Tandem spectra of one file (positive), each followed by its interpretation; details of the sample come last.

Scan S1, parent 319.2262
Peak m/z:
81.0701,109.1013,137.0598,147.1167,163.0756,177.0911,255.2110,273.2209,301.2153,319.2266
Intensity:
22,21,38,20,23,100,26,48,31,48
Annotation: The ion is C20H31O3+. Estimated probability 1.00. It comes off at 4.1 min.
Peaks:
- m/z 319.2266 C20H31O3+ (precursor)
- m/z 301.2153 C20H29O2+ (loss of H2O)
- m/z 273.2209 C19H29O+ (loss of CH2O2)
- m/z 255.2110 C19H27+ (loss of CH2O2 + H2O)
- m/z 177.0911 C11H13O2+ (loss of C9H18O)
- m/z 163.0756 C10H11O2+ (loss of C10H20O)
- m/z 147.1167 C11H15+ (loss of C9H16O3)
- m/z 137.0598 C8H9O2+ (loss of C12H22O)
- m/z 109.1013 C8H13+
- m/z 81.0701 C6H9+

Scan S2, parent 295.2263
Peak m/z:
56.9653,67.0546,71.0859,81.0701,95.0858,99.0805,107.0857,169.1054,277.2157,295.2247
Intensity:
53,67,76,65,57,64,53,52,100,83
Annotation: The ion is C18H31O3+. Estimated probability 1.00. It comes off at 4.2 min.
Peaks:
- m/z 295.2247 C18H31O3+ (precursor)
- m/z 277.2157 C18H29O2+ (loss of H2O)
- m/z 107.0857 C8H11+ (loss of C10H20O3)
- m/z 99.0805 C6H11O+ (loss of C12H20O2)
- m/z 95.0858 C7H11+
- m/z 81.0701 C6H9+
- m/z 71.0859 C5H11+
- m/z 67.0546 C5H7+

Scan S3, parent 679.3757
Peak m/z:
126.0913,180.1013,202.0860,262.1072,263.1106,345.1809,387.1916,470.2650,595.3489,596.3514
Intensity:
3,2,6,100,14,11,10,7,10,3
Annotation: Unassigned. It comes off at 4.1 min.

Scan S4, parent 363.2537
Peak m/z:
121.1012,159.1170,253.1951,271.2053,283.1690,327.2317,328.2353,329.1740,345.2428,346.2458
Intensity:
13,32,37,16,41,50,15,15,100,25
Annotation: Likely formula C22H34O4 ([M+H]+, ion C22H35O4+). Likely class: Steroids and steroid derivatives. Estimated probability 0.81. It comes off at 4.0 min.
Peaks:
- m/z 345.2428 C22H33O3+ (loss of H2O)
- m/z 327.2317 C22H31O2+ (loss of 2 H2O)
- m/z 283.1690 C19H23O2+ (loss of C3H12O2)
- m/z 271.2053 C19H27O+ (loss of C3H8O3)
- m/z 253.1951 C19H25+ (loss of C3H10O4)
- m/z 159.1170 C12H15+
Candidates, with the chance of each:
- 12% Dinorhyocholic acid, CC(C(=O)O)C1CCC2C3C(O)C(O)C4CC(O)CCC4(C)C3CCC12C as [M+H-H2O]+
- 9% CC1C(=O)OC2CC3C4CCC5CC(O)C(O)CC5(C)C4CCC3(C)C21 as [M+H]+
- 8% CC(C(=O)O)C1CCC2C3CCC4CC(O)CCC4(C)C3C(=O)CC12C as [M+H]+
- 7% Dinoravicholic acid, CC(C(=O)O)C1C(O)CC2C3C(O)CC4CC(O)CCC4(C)C3CCC21C as [M+H-H2O]+
- 64% none of these

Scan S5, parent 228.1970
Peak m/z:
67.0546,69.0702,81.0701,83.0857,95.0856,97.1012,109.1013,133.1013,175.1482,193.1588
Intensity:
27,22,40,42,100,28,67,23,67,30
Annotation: The ion is C13H26NO2+. Likely class: Fatty Acyls. Estimated probability 1.00. It comes off at 4.1 min.
Peaks:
- m/z 193.1588 C13H21O+ (loss of H2O + NH3)
- m/z 175.1482 C13H19+ (loss of 2 H2O + NH3)
- m/z 109.1013 C8H13+ (loss of C5H13NO2)
- m/z 97.1012 C7H13+ (loss of C6H13NO2)
- m/z 95.0856 C7H11+ (loss of C6H15NO2)
- m/z 83.0857 C6H11+ (loss of C7H15NO2)
- m/z 81.0701 C6H9+ (loss of C7H17NO2)
- m/z 69.0702 C5H9+ (loss of C8H17NO2)
- m/z 67.0546 C5H7+ (loss of C8H19NO2)

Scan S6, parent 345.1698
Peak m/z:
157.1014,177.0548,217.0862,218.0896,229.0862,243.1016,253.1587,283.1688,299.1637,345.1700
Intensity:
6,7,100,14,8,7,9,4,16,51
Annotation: Likely formula C20H24O5 ([M+H]+, ion C20H25O5+). Likely class: Prenol lipids. Estimated probability 1.00. It comes off at 4.0 min.
Peaks:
- m/z 345.1700 C20H25O5+ (precursor)
- m/z 299.1637 C19H23O3+ (loss of CH2O2)
- m/z 253.1587 C18H21O+ (loss of C2H4O4)
- m/z 243.1016 C15H15O3+ (loss of C5H10O2)
- m/z 229.0862 C14H13O3+ (loss of C6H12O2)
- m/z 217.0862 C13H13O3+ (loss of C7H12O2)
- m/z 177.0548 C10H9O3+ (loss of C10H16O2)
- m/z 157.1014 C12H13+ (loss of C8H12O5)
Candidates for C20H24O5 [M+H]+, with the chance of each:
- 19% CC(C(=O)O)c1ccc2c(c1)C(=O)CC1C(C)(C(=O)O)CCCC21C (in silico)
- 5% CC1(C(=O)O)CCCC2(C)C3=C(CCC12)C(=O)C1=C(CC3)C(=O)OC1
- 76% none of these

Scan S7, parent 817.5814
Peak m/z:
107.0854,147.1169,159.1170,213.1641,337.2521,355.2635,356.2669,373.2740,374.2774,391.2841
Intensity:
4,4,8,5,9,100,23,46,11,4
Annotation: The ion is C48H81O10+. Likely class: Steroids and steroid derivatives. Estimated probability 1.00. It comes off at 4.1 min.
Peaks:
- m/z 391.2841 C24H39O4+
- m/z 373.2740 C24H37O3+
- m/z 355.2635 C24H35O2+
- m/z 337.2521 C24H33O+
- m/z 213.1641 C16H21+
- m/z 159.1170 C12H15+
- m/z 147.1169 C11H15+
- m/z 107.0854 C8H11+
Candidates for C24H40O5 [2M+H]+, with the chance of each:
- 30% cholic acid, CC(CCC(=O)O)C1CCC2C3C(O)CC4CC(O)CCC4(C)C3CC(O)C12C
- 70% none of these

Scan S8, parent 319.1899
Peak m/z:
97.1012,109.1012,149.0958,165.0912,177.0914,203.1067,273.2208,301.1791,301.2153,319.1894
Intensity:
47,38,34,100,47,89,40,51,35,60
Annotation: The ion is C19H27O4+. Estimated probability 1.00. It comes off at 4.1 min.
Peaks:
- m/z 319.1894 C19H27O4+ (precursor)
- m/z 301.1791 C19H25O3+ (loss of H2O)
- m/z 203.1067 C13H15O2+ (loss of C6H12O2)
- m/z 177.0914 C11H13O2+ (loss of C8H14O2)
- m/z 165.0912 C10H13O2+ (loss of C9H14O2)
- m/z 149.0958 C10H13O+ (loss of C9H14O3)
- m/z 109.1012 C8H13+
- m/z 97.1012 C7H13+

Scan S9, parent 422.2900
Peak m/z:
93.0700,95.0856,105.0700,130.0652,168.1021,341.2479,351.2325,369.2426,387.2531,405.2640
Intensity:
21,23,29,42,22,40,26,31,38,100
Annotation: The ion is C24H40NO5+. Likely class: Steroids and steroid derivatives. Estimated probability 1.00. It comes off at 4.2 min.
Peaks:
- m/z 405.2640 C24H37O5+ (loss of NH3)
- m/z 387.2531 C24H35O4+ (loss of H2O + NH3)
- m/z 369.2426 C24H33O3+ (loss of 2 H2O + NH3)
- m/z 351.2325 C24H31O2+ (loss of H9NO3)
- m/z 341.2479 C23H33O2+ (loss of CH7NO3)
- m/z 168.1021 C9H14NO2+
- m/z 105.0700 C8H9+
- m/z 95.0856 C7H11+
- m/z 93.0700 C7H9+

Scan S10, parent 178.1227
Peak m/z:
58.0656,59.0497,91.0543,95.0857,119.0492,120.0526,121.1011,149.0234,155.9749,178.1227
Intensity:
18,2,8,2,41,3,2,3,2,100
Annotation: The ion is C11H16NO+. Estimated probability 1.00. It comes off at 4.0 min.
Peaks:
- m/z 178.1227 C11H16NO+ (precursor)
- m/z 119.0492 C8H7O+ (loss of C3H9N)
- m/z 95.0857 C7H11+ (loss of C4H5NO)
- m/z 91.0543 C7H7+ (loss of C4H9NO)
- m/z 59.0497 C3H7O+ (loss of C8H9N)
- m/z 58.0656 C3H8N+ (loss of C8H8O)
Candidates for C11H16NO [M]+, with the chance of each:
- 31% (3-formylphenyl)methyl-trimethylazanium, C[N+](C)(C)Cc1cccc(C=O)c1
- 27% (2-formylphenyl)methyl-trimethylazanium, C[N+](C)(C)Cc1ccccc1C=O
- 16% trimethyl(phenacyl)azanium, C[N+](C)(C)CC(=O)c1ccccc1
- 4% (4-formylphenyl)methyl-trimethylazanium, C[N+](C)(C)Cc1ccc(C=O)cc1
- 22% none of these

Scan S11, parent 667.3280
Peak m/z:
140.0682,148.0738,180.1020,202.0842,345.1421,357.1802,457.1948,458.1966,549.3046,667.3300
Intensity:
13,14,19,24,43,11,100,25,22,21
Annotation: Unassigned. It comes off at 4.0 min.

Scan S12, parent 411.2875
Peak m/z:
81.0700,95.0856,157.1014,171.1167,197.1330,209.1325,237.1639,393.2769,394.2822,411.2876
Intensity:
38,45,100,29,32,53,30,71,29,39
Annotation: Best ion formula, uncertain: C27H39O3+. Estimated probability 0.70. It comes off at 4.1 min.
Peaks:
- m/z 411.2876 C27H39O3+ (precursor)
- m/z 393.2769 C27H37O2+ (loss of H2O)
- m/z 237.1639 C18H21+ (loss of C9H18O3)
- m/z 209.1325 C16H17+
- m/z 197.1330 C15H17+
- m/z 171.1167 C13H15+
- m/z 157.1014 C12H13+
- m/z 95.0856 C7H11+
- m/z 81.0700 C6H9+

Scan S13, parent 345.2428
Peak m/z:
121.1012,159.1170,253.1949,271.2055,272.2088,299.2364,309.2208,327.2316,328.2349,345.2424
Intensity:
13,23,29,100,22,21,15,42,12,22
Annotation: The ion is C22H33O3+. Estimated probability 1.00. It comes off at 4.1 min.
Peaks:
- m/z 345.2424 C22H33O3+ (precursor)
- m/z 327.2316 C22H31O2+ (loss of H2O)
- m/z 309.2208 C22H29O+ (loss of 2 H2O)
- m/z 299.2364 C21H31O+ (loss of CH2O2)
- m/z 271.2055 C19H27O+ (loss of C3H6O2)
- m/z 253.1949 C19H25+ (loss of C3H8O3)
- m/z 159.1170 C12H15+ (loss of C10H18O3)

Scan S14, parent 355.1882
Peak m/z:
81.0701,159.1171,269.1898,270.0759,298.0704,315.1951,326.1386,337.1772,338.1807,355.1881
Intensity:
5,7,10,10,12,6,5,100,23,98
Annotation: Likely formula C20H28O4 ([M+Na]+, ion C20H28NaO4+). Likely class: Prenol lipids. Estimated probability 0.96. It comes off at 4.0 min.
Peaks:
- m/z 355.1881 C20H28NaO4+ (precursor)
- m/z 337.1772 C20H26NaO3+ (loss of H2O)
- m/z 159.1171 C12H15+ (loss of C8H13NaO4)
- m/z 81.0701 C6H9+

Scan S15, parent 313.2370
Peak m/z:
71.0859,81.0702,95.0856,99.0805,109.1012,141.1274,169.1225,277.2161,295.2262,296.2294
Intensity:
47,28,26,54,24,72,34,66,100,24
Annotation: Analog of FA 18:2;O; mass difference +15.9949, +O. Formula C18H32O4, [M+H]+. Suggests an extra oxygen (hydroxylated or oxidized form). The link is tentative. It comes off at 4.2 min.
Peaks:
- m/z 295.2262 C18H31O3+ (loss of H2O)
- m/z 277.2161 C18H29O2+ (loss of 2 H2O)
- m/z 169.1225 C10H17O2+ (loss of C8H16O2)
- m/z 109.1012 C8H13+
- m/z 99.0805 C6H11O+
- m/z 95.0856 C7H11+
- m/z 81.0702 C6H9+
- m/z 71.0859 C5H11+

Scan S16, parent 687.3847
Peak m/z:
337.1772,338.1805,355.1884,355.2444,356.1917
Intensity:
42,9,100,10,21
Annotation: The ion is C40H56NaO8+. Estimated probability 0.96. It comes off at 4.0 min.

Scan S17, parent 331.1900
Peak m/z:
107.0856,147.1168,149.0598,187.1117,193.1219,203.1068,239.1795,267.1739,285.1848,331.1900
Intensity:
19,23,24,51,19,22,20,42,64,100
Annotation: The ion is C20H27O4+. Estimated probability 1.00. It comes off at 4.2 min.
Peaks:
- m/z 331.1900 C20H27O4+ (precursor)
- m/z 285.1848 C19H25O2+ (loss of CH2O2)
- m/z 267.1739 C19H23O+ (loss of CH2O2 + H2O)
- m/z 239.1795 C18H23+ (loss of C2H4O4)
- m/z 203.1068 C13H15O2+ (loss of C7H12O2)
- m/z 193.1219 C12H17O2+ (loss of C8H10O2)
- m/z 187.1117 C13H15O+ (loss of C7H12O3)
- m/z 149.0598 C9H9O2+ (loss of C11H18O2)
- m/z 147.1168 C11H15+ (loss of C9H12O4)
- m/z 107.0856 C8H11+

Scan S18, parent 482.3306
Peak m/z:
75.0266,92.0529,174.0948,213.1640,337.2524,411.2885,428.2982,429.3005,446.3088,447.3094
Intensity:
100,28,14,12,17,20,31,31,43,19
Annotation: Best ion formula, uncertain: C27H48NO4S+. Estimated probability 0.67. It comes off at 4.0 min.
Peaks:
- m/z 446.3088 C27H44NO2S+ (loss of 2 H2O)
- m/z 429.3005 C24H45O4S+ (loss of C3H3N)
- m/z 428.2982 C27H42NOS+ (loss of 3 H2O)
- m/z 337.2524 C24H33O+ (loss of C3H15NO3S)
- m/z 213.1640 C16H21+
- m/z 174.0948 C8H16NOS+
- m/z 92.0529 C3H10NS+
- m/z 75.0266 C3H7S+
Candidates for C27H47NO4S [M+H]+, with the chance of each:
- 23% CSCCNC(=O)CCC(C)C1CCC2C3C(O)C(O)C4CC(O)CCC4(C)C3CCC12C
- 23% CSCCNC(=O)CCC(C)C1CCC2C3C(O)CC4CC(O)CCC4(C)C3CC(O)C12C
- 54% none of these

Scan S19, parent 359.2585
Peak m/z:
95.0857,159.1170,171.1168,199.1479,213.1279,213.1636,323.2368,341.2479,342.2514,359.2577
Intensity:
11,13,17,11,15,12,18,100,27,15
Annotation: The ion is C23H35O3+. Likely class: Steroids and steroid derivatives. Estimated probability 1.00. It comes off at 4.0 min.
Peaks:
- m/z 359.2577 C23H35O3+ (precursor)
- m/z 341.2479 C23H33O2+ (loss of H2O)
- m/z 323.2368 C23H31O+ (loss of 2 H2O)
- m/z 213.1636 C16H21+ (loss of C7H14O3)
- m/z 213.1279 C15H17O+ (loss of C8H18O2)
- m/z 199.1479 C15H19+ (loss of C8H16O3)
- m/z 171.1168 C13H15+ (loss of C10H20O3)
- m/z 159.1170 C12H15+
- m/z 95.0857 C7H11+

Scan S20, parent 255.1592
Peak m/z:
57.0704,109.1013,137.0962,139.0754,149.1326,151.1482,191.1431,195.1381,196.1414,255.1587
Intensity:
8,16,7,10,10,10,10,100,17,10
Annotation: The ion is C14H23O4+. Estimated probability 0.99. It comes off at 4.2 min.
Peaks:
- m/z 255.1587 C14H23O4+ (precursor)
- m/z 195.1381 C12H19O2+ (loss of C2H4O2)
- m/z 191.1431 C13H19O+ (loss of CH2O2 + H2O)
- m/z 151.1482 C11H19+ (loss of C3H4O4)
- m/z 149.1326 C11H17+ (loss of C3H6O4)
- m/z 139.0754 C8H11O2+ (loss of C6H12O2)
- m/z 137.0962 C9H13O+ (loss of C5H10O3)
- m/z 109.1013 C8H13+ (loss of C6H10O4)
- m/z 57.0704 C4H9+ (loss of C10H14O4)

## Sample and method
Source: Rattus norvegicus
Acquired on: Q Exactive
Preparation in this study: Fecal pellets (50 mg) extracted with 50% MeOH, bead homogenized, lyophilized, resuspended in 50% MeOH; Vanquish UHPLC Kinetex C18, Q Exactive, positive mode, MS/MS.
Sample: material: feces
Project: ONR RatStudy
Keywords: Sleep Deprivation
